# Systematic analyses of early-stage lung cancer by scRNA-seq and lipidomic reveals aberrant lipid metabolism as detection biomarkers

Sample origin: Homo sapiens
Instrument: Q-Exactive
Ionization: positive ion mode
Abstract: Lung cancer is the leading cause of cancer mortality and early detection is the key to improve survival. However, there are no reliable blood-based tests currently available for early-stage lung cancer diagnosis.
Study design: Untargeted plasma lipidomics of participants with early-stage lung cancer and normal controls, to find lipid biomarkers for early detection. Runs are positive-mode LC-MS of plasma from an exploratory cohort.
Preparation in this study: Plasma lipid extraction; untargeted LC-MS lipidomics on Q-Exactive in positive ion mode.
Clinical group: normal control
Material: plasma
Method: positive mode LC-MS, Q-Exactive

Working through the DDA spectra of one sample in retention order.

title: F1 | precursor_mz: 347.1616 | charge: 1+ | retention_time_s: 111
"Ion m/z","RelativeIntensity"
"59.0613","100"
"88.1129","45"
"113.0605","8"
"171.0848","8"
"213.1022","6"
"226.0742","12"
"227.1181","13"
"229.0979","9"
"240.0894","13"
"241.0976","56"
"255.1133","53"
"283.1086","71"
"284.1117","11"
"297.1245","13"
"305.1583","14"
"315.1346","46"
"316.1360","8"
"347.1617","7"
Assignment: Ion C18H23N2O5+, likely [M+H]+ of C18H22N2O5; structure open.
Fragment ions: 59.0613: C2H7N2+ | 88.1129: C5H14N+ | 113.0605: C6H9O2+ | 213.1022: C13H13N2O+ | 226.0742: C10H12NO5+ | 227.1181: C14H15N2O+ | 229.0979: C13H13N2O2+ | 240.0894: C11H14NO5+ | 241.0976: C14H13N2O2+ | 255.1133: C15H15N2O2+ (C3H8O3 lost) | 283.1086: C16H15N2O3+ (C2H8O2 lost) | 297.1245: C17H17N2O3+ (CH6O2 lost) | 315.1346: C17H19N2O4+ (CH4O lost) | 347.1617: precursor

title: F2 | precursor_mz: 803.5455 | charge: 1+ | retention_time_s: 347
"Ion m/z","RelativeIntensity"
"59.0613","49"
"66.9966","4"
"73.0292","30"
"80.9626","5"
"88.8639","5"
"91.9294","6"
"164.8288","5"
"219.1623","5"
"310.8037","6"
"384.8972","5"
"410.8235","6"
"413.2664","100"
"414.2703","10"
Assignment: Ion formula C48H76NaO8+; adduct and structure open.
Fragment ions: 73.0292: C3H5O2+ | 219.1623: C11H23O4+ | 413.2664: C24H38NaO4+

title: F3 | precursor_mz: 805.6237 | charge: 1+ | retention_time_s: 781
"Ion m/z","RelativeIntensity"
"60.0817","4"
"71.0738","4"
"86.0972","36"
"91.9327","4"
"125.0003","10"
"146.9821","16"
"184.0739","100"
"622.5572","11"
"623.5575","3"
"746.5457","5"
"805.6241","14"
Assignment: Ion formula C45H87N2NaO6P+; adduct and structure open. Likely class: Sphingolipids.
Fragment ions: 86.0972: C5H12N+ | 746.5457: C42H78NNaO6P+ (C3H9N lost) | 805.6241: precursor

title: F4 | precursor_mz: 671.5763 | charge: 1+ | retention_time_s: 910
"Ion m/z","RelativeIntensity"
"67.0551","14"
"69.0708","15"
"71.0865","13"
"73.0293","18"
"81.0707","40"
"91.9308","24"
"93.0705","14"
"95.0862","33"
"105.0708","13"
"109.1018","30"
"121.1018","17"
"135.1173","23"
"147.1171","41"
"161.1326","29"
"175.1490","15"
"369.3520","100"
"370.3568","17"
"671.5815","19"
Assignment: Ion formula C42H80KO3+; adduct and structure open. This ion alone may not settle the call.
Fragment ions: 67.0551: C5H7+ | 69.0708: C5H9+ | 71.0865: C5H11+ | 73.0293: C3H5O2+ | 81.0707: C6H9+ | 93.0705: C7H9+ | 95.0862: C7H11+ | 105.0708: C8H9+ | 109.1018: C8H13+ | 121.1018: C9H13+ | 135.1173: C10H15+ | 147.1171: C11H15+ | 161.1326: C12H17+ | 175.1490: C13H19+ | 369.3520: C27H45+ | 671.5815: precursor

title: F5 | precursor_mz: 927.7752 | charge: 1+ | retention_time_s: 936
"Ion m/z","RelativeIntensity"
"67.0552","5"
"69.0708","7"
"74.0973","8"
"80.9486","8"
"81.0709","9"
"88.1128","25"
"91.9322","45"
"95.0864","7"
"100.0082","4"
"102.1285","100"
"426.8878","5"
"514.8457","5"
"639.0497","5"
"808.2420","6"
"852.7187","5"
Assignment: Ion formula C57H103N2O7+; adduct and structure open. This ion alone may not settle the call.
Fragment ions: 67.0552: C5H7+ | 69.0708: C5H9+ | 74.0973: C4H12N+ | 81.0709: C6H9+ | 88.1128: C5H14N+ | 95.0864: C7H11+ | 102.1285: C6H16N+ | 852.7187: C54H94NO6+ (C3H9NO lost)
